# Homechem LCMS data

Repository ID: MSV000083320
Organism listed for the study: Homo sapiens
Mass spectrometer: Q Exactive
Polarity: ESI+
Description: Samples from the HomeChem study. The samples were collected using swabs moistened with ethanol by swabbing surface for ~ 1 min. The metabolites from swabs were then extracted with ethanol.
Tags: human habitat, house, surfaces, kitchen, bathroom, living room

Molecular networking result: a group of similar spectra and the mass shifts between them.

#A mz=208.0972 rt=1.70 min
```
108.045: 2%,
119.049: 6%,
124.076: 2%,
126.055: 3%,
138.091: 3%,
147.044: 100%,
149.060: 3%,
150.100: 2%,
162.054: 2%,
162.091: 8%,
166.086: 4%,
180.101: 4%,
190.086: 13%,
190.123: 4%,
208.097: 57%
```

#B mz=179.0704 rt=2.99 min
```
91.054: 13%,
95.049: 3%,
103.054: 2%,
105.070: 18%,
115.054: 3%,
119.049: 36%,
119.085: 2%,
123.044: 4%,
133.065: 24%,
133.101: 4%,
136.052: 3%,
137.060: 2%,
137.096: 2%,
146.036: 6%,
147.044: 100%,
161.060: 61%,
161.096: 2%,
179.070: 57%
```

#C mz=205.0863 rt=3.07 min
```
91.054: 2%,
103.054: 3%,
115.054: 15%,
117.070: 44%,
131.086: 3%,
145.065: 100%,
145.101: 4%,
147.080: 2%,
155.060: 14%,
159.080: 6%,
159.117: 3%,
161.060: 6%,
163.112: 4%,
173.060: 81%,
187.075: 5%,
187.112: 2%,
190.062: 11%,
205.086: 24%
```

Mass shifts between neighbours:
A - B: 29.027 (+CH3N)
C - B: 26.016 (+C2H2)

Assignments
B: Neutral formula C10H10O3 ([M+H]+); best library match Coniferyl aldehyde, SMILES COc1cc(C=CC=O)ccc1O.
A: C11H14NO3+; most likely C11H13NO3 as [M+H]+. No structure assigned. Likely class: Cinnamic acids and derivatives.
C: Level 3: related to the [M+H-H2O]+ ion of Sinapyl alcohol, COc1cc(C=CCO)cc(OC)c1O, with +C (+12.0000 Da). That gives C12H13O3+. The scaffold is a hypothesis.
